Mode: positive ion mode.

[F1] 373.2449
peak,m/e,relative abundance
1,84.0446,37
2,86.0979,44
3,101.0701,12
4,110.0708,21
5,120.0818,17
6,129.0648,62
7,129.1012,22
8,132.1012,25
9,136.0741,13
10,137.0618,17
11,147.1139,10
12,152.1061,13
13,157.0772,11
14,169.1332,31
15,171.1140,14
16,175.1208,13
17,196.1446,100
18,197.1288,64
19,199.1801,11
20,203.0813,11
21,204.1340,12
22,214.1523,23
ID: C17H33N4O5+; most likely C17H32N4O5 as [M+H]+. No structure assigned. Retention time: 174 s.
Peak formulas, by exact mass: 84.0446: C4H6NO+; 101.0701: C4H9N2O+; 110.0708: C5H8N3+; 129.0648: C5H9N2O2+; 129.1012: C6H13N2O+; 132.1012: C6H14NO2+; 136.0741: C6H8N4+•; 152.1061: C9H14NO+; 169.1332: C9H17N2O+; 196.1446: C10H18N3O+; 197.1288: C10H17N2O2+; 199.1801: C11H23N2O+; 203.0813: C11H11N2O2+; 204.1340: C8H18N3O3+

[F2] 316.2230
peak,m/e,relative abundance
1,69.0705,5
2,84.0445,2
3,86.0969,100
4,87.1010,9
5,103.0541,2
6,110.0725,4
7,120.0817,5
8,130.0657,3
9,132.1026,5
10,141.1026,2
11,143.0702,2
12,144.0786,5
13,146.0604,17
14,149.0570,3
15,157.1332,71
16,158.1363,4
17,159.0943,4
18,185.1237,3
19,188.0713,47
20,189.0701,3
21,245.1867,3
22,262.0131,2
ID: C15H30N3O4+; most likely C15H29N3O4 as [M+H]+. No structure assigned. Retention time: 180 s.
Peak formulas, by exact mass: 69.0705: C5H9+; 86.0969: C5H12N+; 132.1026: C6H14NO2+; 146.0604: C9H8NO+; 157.1332: C8H17N2O+
Structure candidates for C15H29N3O4 [M+H]+, most likely first: 13% Leu-Ala-Leu, CC(C)CC(N)C(=O)NC(C)C(=O)NC(CC(C)C)C(=O)O; 4% Leu-Ala-Ile, CCC(C)C(NC(=O)C(C)NC(=O)C(N)CC(C)C)C(=O)O; 4% Ile-Ala-Leu, CCC(C)C(N)C(=O)NC(C)C(=O)NC(CC(C)C)C(=O)O; 3% Ile-Ala-Ile, CCC(C)C(N)C(=O)NC(C)C(=O)NC(C(=O)O)C(C)CC; 76% something else

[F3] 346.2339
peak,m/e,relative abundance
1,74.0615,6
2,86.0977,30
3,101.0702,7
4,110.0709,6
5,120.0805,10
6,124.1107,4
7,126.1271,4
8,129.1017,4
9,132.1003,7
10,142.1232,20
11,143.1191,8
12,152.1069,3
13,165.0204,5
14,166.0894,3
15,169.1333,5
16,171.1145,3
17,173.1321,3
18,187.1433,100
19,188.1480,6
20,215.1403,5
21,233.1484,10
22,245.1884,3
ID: C16H32N3O5+; most likely C16H31N3O5 as [M+H]+. No structure assigned. Retention time: 183 s.
Peak formulas, by exact mass: 101.0702: C4H9N2O+; 110.0709: C5H8N3+; 120.0805: C8H10N+; 129.1017: C6H13N2O+; 142.1232: C8H16NO+; 169.1333: C9H17N2O+; 187.1433: C9H19N2O2+; 233.1484: C10H21N2O4+

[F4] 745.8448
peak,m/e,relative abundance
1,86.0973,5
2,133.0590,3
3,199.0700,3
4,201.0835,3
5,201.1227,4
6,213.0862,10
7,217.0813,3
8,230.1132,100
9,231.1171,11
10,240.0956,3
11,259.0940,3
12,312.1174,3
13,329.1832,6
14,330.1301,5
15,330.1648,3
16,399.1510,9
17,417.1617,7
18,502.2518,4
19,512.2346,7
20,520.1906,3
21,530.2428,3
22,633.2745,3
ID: Unassigned. Retention time: 189 s.

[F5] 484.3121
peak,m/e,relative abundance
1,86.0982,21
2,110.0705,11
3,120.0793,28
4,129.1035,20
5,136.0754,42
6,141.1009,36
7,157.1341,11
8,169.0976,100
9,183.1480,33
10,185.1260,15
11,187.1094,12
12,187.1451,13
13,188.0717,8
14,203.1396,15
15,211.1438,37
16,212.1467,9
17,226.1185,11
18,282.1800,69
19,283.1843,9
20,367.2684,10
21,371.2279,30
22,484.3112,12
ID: C23H42N5O6+; most likely C23H41N5O6 as [M+H]+. No structure assigned. Retention time: 191 s.
Peak formulas, by exact mass: 110.0705: C5H8N3+; 136.0754: C8H10NO+; 157.1341: C8H17N2O+; 169.0976: C8H13N2O2+; 187.1094: C11H13N3+•; 203.1396: C9H19N2O3+; 211.1438: C11H19N2O2+; 226.1185: C10H16N3O3+; 282.1800: C14H24N3O3+; 371.2279: C17H31N4O5+; 484.3112: precursor

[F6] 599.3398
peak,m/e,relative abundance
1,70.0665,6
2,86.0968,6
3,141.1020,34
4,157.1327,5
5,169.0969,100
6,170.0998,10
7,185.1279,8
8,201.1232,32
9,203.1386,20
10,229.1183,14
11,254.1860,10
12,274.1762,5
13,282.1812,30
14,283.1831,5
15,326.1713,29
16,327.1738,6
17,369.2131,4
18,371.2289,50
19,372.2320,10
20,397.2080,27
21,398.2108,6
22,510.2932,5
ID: C27H47N6O9+; most likely C27H46N6O9 as [M+H]+. No structure assigned. Class: Polypeptides. Retention time: 200 s.
Peak formulas, by exact mass: 86.0968: C5H12N+; 141.1020: C7H13N2O+; 157.1327: C8H17N2O+; 169.0969: C8H13N2O2+; 185.1279: C9H17N2O2+; 201.1232: C9H17N2O3+; 203.1386: C9H19N2O3+; 229.1183: C10H17N2O4+; 254.1860: C13H24N3O2+; 274.1762: C12H24N3O4+; 282.1812: C14H24N3O3+; 326.1713: C15H24N3O5+; 371.2289: C17H31N4O5+; 397.2080: C18H29N4O6+

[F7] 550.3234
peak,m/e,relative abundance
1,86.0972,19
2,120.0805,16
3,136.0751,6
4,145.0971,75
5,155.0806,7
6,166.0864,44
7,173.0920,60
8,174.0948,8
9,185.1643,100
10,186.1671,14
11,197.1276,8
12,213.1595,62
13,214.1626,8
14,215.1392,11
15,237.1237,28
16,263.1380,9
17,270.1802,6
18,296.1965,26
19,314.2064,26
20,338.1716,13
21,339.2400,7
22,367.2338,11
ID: C27H44N5O7+; most likely C27H43N5O7 as [M+H]+. No structure assigned. Retention time: 204 s.
Peak formulas, by exact mass: 86.0972: C5H12N+; 120.0805: C8H10N+; 136.0751: C8H10NO+; 145.0971: C6H13N2O2+; 155.0806: C7H11N2O2+; 166.0864: C9H12NO2+; 173.0920: C7H13N2O3+; 185.1643: C10H21N2O+; 197.1276: C10H17N2O2+; 213.1595: C11H21N2O2+; 215.1392: C10H19N2O3+; 237.1237: C12H17N2O3+; 263.1380: C14H19N2O3+; 270.1802: C13H24N3O3+; 296.1965: C15H26N3O3+; 314.2064: C15H28N3O4+; 338.1716: C16H24N3O5+; 367.2338: C18H31N4O4+
Structure candidates for C27H43N5O7 [M+H]+, most likely first: 14% CC(C)CC(NC(=O)C(N)C(C)C)C(=O)NC(C(=O)NC(C)C(=O)NC(Cc1ccccc1)C(=O)O)C(C)O (in silico); 86% something else

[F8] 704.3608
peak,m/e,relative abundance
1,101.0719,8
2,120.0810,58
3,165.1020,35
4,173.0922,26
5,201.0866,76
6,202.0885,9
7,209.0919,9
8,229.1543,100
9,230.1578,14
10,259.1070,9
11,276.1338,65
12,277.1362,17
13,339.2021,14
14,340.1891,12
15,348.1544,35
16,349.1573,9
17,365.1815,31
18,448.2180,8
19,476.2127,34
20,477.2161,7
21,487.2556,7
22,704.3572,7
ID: C33H50N7O10+; most likely C33H49N7O10 as [M+H]+. No structure assigned. Class: Polypeptides. Retention time: 205 s.
Peak formulas, by exact mass: 120.0810: C8H10N+; 165.1020: C9H13N2O+; 173.0922: C7H13N2O3+; 201.0866: C8H13N2O4+; 209.0919: C10H13N2O3+; 229.1543: C11H21N2O3+; 259.1070: C14H15N2O3+; 276.1338: C14H18N3O3+; 348.1544: C17H22N3O5+; 476.2127: C22H30N5O7+; 487.2556: C25H35N4O6+; 704.3572: precursor

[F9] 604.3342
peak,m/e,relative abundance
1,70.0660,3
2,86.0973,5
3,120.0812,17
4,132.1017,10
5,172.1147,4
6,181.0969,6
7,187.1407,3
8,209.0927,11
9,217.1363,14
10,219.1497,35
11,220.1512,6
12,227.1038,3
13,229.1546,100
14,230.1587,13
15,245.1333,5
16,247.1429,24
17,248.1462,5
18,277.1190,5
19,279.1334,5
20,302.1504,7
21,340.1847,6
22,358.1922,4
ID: C30H46N5O8+; most likely C30H45N5O8 as [M+H]+. No structure assigned. Retention time: 213 s.
Peak formulas, by exact mass: 86.0973: C5H12N+; 120.0812: C8H10N+; 132.1017: C6H14NO2+; 181.0969: C9H13N2O2+; 209.0927: C10H13N2O3+; 219.1497: C13H19N2O+; 229.1546: C11H21N2O3+; 277.1190: C14H17N2O4+; 279.1334: C14H19N2O4+; 302.1504: C16H20N3O3+; 358.1922: C11H28N5O8+
Structure candidates for C30H45N5O8 [M+H]+, most likely first: 4% CC(C)CC(NC(=O)C1CCCN1C(=O)C(CCC(=O)O)NC(=O)C(Cc1ccccc1)NC(=O)C(N)C(C)C)C(=O)O (in silico); 4% CCC(C)C(NC(=O)C1CCCN1C(=O)C(CCC(=O)O)NC(=O)C(Cc1ccccc1)NC(=O)C(N)C(C)C)C(=O)O (in silico); 3% CCC(C)C(NC(=O)C1CCCN1C(=O)C(CCC(=O)O)NC(=O)C(NC(=O)C(N)Cc1ccccc1)C(C)C)C(=O)O (in silico); 89% something else

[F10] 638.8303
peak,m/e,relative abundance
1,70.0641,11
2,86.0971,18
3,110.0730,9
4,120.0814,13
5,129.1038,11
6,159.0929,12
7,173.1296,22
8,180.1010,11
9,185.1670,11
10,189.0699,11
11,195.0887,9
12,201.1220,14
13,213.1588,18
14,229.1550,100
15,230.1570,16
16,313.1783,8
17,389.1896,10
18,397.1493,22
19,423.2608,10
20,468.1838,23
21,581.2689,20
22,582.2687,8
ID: Not annotated. Retention time: 215 s.

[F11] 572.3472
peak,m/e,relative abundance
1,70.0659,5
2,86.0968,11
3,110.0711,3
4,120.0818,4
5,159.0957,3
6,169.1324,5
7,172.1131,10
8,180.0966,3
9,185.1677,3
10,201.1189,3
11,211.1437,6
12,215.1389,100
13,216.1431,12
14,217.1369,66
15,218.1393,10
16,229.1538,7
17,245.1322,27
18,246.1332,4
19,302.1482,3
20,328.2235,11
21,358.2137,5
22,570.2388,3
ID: C27H50N5O6S+; most likely C27H49N5O6S as [M+H]+. No structure assigned. Retention time: 233 s.
Peak formulas, by exact mass: 70.0659: C4H8N+; 86.0968: C5H12N+; 211.1437: C11H19N2O2+; 215.1389: C10H19N2O3+; 217.1369: C10H21N2OS+; 229.1538: C11H21N2O3+; 328.2235: C16H30N3O4+

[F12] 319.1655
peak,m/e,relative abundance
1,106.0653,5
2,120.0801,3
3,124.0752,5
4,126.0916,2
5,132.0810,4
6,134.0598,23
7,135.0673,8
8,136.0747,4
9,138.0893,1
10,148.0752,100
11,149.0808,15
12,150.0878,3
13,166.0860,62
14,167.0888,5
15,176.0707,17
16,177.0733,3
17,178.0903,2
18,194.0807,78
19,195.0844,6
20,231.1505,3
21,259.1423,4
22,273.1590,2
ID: C17H23N2O4+; most likely C17H22N2O4 as [M+H]+. No structure assigned. Retention time: 234 s.
Peak formulas, by exact mass: 106.0653: C7H8N+; 124.0752: C7H10NO+; 134.0598: C8H8NO+; 136.0747: C8H10NO+; 148.0752: C9H10NO+; 166.0860: C9H12NO2+; 176.0707: C10H10NO2+; 194.0807: C10H12NO3+

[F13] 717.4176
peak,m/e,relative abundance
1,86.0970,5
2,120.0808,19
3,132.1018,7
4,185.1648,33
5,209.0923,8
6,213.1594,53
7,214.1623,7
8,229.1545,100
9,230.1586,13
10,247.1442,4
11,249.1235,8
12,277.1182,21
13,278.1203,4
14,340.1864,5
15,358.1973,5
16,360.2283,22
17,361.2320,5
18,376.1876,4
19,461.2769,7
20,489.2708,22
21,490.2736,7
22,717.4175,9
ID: C36H57N6O9+; most likely C36H56N6O9 as [M+H]+. No structure assigned. Retention time: 240 s.
Peak formulas, by exact mass: 86.0970: C5H12N+; 120.0808: C8H10N+; 132.1018: C6H14NO2+; 185.1648: C10H21N2O+; 209.0923: C10H13N2O3+; 213.1594: C11H21N2O2+; 229.1545: C11H21N2O3+; 249.1235: C13H17N2O3+; 340.1864: C16H26N3O5+; 358.1973: C16H28N3O6+; 360.2283: C20H30N3O3+; 489.2708: C25H37N4O6+; 717.4175: precursor

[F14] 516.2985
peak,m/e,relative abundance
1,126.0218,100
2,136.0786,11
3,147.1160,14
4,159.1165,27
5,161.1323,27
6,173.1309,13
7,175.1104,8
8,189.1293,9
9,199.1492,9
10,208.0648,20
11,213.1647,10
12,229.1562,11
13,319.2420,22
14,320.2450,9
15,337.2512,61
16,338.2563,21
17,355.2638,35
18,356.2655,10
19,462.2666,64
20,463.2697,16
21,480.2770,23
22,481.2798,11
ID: C26H46NO7S+; most likely C26H45NO7S as [M+H]+. No structure assigned. Retention time: 243 s.
Peak formulas, by exact mass: 126.0218: C2H8NO3S+; 136.0786: C5H14NOS+; 147.1160: C11H15+; 159.1165: C12H15+; 161.1323: C12H17+; 319.2420: C24H31+; 337.2512: C24H33O+; 355.2638: C24H35O2+; 462.2666: C26H40NO4S+ (3 H2O lost); 480.2770: C26H42NO5S+ (2 H2O lost)
Structure candidates for C26H45NO7S [M+H]+, most likely first: 30% taurohyocholic acid, CC(CCC(=O)NCCS(=O)(=O)O)C1CCC2C3C(O)C(O)C4CC(O)CCC4(C)C3CCC12C; 5% CC(CCC(=O)NCCS(=O)(=O)O)C1CCC2C3(O)CCC4CC(O)CCC4(C)C3CC(O)C12C; 3% CC(CCC(=O)NCCS(=O)(=O)O)C1CCC2C3CC(O)C4CC(O)CCC4(C)C3CC(O)C12C; 62% something else

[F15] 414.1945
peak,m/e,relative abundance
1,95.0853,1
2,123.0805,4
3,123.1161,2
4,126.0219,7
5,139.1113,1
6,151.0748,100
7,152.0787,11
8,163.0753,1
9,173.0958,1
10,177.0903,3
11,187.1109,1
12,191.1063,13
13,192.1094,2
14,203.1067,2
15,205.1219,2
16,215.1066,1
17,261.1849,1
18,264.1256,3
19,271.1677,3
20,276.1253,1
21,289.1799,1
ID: Composition C20H32NO6S+; not identified further. Retention time: 253 s.
Peak formulas, by exact mass: 126.0219: C2H8NO3S+; 151.0748: C9H11O2+; 191.1063: C12H15O2+

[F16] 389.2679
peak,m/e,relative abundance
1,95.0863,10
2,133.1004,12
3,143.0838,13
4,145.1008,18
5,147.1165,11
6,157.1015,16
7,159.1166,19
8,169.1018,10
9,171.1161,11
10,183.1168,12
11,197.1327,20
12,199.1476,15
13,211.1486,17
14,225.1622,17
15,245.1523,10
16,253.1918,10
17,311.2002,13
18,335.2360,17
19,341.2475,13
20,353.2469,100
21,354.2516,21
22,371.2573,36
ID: Composition C24H37O4+; not identified further. Retention time: 254 s.
Peak formulas, by exact mass: 95.0863: C7H11+; 133.1004: C10H13+; 145.1008: C11H13+; 147.1165: C11H15+; 157.1015: C12H13+; 159.1166: C12H15+; 169.1018: C13H13+; 171.1161: C13H15+; 183.1168: C14H15+; 197.1327: C15H17+; 199.1476: C15H19+; 211.1486: C16H19+; 311.2002: C21H27O2+ (C3H10O2 lost); 335.2360: C24H31O+ (3 H2O lost); 341.2475: C23H33O2+ (CH4O2 lost); 353.2469: C24H33O2+ (2 H2O lost); 371.2573: C24H35O3+ (H2O lost)
Structure candidates, most likely first: 4% 3beta-Hydroxy-11-oxo-5beta-chol-8-en-24-oic Acid, CC(CCC(=O)O)C1CCC2C3=C(C(=O)CC21C)C1(C)CCC(O)CC1CC3 as [M+H]+; 4% 3,12-Diketocholanic acid, CC(CCC(=O)O)C1CCC2C3CCC4CC(=O)CCC4(C)C3CC(=O)C12C as [M+H]+; 3% 3beta,7alpha,12alpha-Trihydroxychol-5-en-24-oic Acid, CC(CCC(=O)O)C1CCC2C3C(O)C=C4CC(O)CCC4(C)C3CC(O)C12C as [M+H-H2O]+; 89% something else

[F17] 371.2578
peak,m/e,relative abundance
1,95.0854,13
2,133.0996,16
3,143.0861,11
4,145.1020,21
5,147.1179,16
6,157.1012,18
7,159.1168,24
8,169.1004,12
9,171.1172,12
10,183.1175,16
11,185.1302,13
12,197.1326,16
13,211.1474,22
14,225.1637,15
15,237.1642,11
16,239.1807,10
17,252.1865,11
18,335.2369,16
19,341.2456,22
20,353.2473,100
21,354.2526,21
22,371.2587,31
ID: Composition C24H35O3+; not identified further. Retention time: 254 s.
Peak formulas, by exact mass: 95.0854: C7H11+; 143.0861: C11H11+; 145.1020: C11H13+; 157.1012: C12H13+; 159.1168: C12H15+; 169.1004: C13H13+; 171.1172: C13H15+; 183.1175: C14H15+; 197.1326: C15H17+; 211.1474: C16H19+; 225.1637: C17H21+; 237.1642: C18H21+; 252.1865: C19H24+•; 335.2369: C24H31O+ (2 H2O lost); 353.2473: C24H33O2+ (H2O lost); 371.2587: precursor

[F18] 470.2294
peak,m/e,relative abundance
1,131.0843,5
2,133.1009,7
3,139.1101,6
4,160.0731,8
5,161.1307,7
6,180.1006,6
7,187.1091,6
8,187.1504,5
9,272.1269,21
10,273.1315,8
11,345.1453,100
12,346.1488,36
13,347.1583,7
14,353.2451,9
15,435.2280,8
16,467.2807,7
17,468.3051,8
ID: Unknown. Retention time: 256 s.

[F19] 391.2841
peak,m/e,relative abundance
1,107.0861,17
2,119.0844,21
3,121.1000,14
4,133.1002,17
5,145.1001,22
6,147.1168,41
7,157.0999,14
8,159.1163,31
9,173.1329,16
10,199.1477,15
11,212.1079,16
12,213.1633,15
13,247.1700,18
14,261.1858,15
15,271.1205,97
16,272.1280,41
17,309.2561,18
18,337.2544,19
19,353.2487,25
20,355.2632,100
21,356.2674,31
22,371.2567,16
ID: Composition C24H39O4+; not identified further. Class: Steroids and steroid derivatives. Retention time: 274 s.
Peak formulas, by exact mass: 107.0861: C8H11+; 133.1002: C10H13+; 145.1001: C11H13+; 147.1168: C11H15+; 159.1163: C12H15+; 173.1329: C13H17+; 199.1477: C15H19+; 213.1633: C16H21+; 247.1700: C16H23O2+; 309.2561: C23H33+ (CH6O4 lost); 355.2632: C24H35O2+ (2 H2O lost)
Structure candidates for C24H38O4 [M+H]+, most likely first: 6% 3alpha,12beta-Dihydroxy-5beta-chol-9(11)-en-24-oic Acid, CC(CCC(=O)O)C1CCC2C3CCC4CC(O)CCC4(C)C3=CC(O)C12C; 4% 3beta,7alpha-Dihydroxychol-4-en-24-oic Acid, CC(CCC(=O)O)C1CCC2C3C(O)CC4=CC(O)CCC4(C)C3CCC12C; 90% something else

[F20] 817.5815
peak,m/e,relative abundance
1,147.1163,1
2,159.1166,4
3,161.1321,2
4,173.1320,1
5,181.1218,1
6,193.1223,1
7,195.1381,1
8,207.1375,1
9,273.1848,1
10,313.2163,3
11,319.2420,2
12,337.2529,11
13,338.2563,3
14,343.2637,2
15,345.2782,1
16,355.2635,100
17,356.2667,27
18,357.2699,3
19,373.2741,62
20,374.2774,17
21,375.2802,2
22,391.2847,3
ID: Composition C48H81O10+; not identified further. Class: Steroids and steroid derivatives. Retention time: 287 s.
Peak formulas, by exact mass: 337.2529: C24H33O+; 355.2635: C24H35O2+; 373.2741: C24H37O3+
Structure candidates for C24H40O5 [2M+H]+, most likely first: 30% cholic acid, CC(CCC(=O)O)C1CCC2C3C(O)CC4CC(O)CCC4(C)C3CC(O)C12C; 70% something else

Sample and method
Organism or sample type: Mus musculus
MS platform: impact
Preparation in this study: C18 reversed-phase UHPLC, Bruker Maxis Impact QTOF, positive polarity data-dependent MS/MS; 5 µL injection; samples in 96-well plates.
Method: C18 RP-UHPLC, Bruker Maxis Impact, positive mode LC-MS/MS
Keywords: GNPS, Metabolomics, mus musculus
